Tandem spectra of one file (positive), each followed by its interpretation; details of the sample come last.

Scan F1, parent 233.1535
msms = [(173.096, 1000, "C12H13O+ (C3H8O lost)"), (233.154, 816, "C15H21O2+ precursor"), (215.143, 490, "C15H19O+ (H2O lost)"), (187.112, 330, "C13H15O+ (C2H6O lost)"), (194.941, 175), (209.951, 167), (135.080, 155, "C9H11O+ (C6H10O lost)"), (121.065, 131, "C8H9O+"), (186.104, 123, "C13H14O+•"), (163.112, 121, "C11H15O+ (C4H6O lost)"), (212.951, 100), (159.081, 87, "C11H11O+ (C4H10O lost)"), (69.070, 82, "C5H9+"), (189.127, 80, "C13H17O+ (C2H4O lost)"), (175.112, 76, "C12H15O+ (C3H6O lost)"), (168.925, 72), (145.101, 71, "C11H13+ (C4H8O2 lost)"), (187.149, 60, "C14H19+ (CH2O2 lost)"), (191.941, 59), (177.092, 48, "C11H13O2+ (C4H8 lost)"), (142.042, 44), (159.117, 42, "C12H15+ (C3H6O2 lost)")]
Which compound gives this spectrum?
The ion is C15H21O2+. Retention 597 s.

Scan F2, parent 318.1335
msms = [(286.107, 1000, "C16H16NO4+ (CH4O lost)"), (271.084, 104, "C15H13NO4+•"), (256.060, 103, "C14H10NO4+ (C3H10O lost)"), (258.113, 92, "C15H16NO3+ (C2H4O2 lost)"), (318.134, 65, "C17H20NO5+ precursor")]
What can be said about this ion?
Ion C17H20NO5+, likely [M+H]+ of C17H19NO5; structure open. Retention 592 s.

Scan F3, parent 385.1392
msms = [(385.140, 1000, "C20H21N2O6+ precursor"), (313.155, 972, "C18H21N2O3+ (C2O3 lost)"), (273.112, 733, "C16H17O4+"), (283.108, 640, "C16H15N2O3+"), (281.128, 499, "C17H17N2O2+"), (298.131, 484, "C17H18N2O3+•"), (314.139, 415, "C18H20NO4+ (C2HNO2 lost)"), (296.128, 313, "C18H18NO3+ (C2H3NO3 lost)"), (284.092, 292, "C16H14NO4+"), (282.112, 233, "C17H16NO3+"), (299.115, 169, "C17H17NO4+•"), (339.134, 168, "C19H19N2O4+ (CH2O2 lost)"), (266.081, 132, "C16H12NO3+"), (307.107, 120, "C18H15N2O3+ (C2H6O3 lost)"), (265.097, 109, "C16H13N2O2+"), (309.087, 109, "C17H13N2O4+ (C3H8O2 lost)"), (270.099, 108), (324.110, 107, "C18H16N2O4+•"), (297.136, 102, "C18H19NO3+•"), (255.077, 93, "C14H11N2O3+"), (272.128, 91, "C16H18NO3+"), (280.135, 91, "C18H18NO2+")]
Best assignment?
Ion C20H21N2O6+, likely [M+H]+ of C20H20N2O6; structure open. Retention 610 s.

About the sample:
Species: Gossypium
Acquired on: Q Exactive
Preparation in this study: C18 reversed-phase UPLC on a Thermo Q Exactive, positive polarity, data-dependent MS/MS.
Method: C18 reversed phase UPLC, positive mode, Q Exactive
Material: cotton leaves
Project: Massive Cotton pos gutcontent faeces
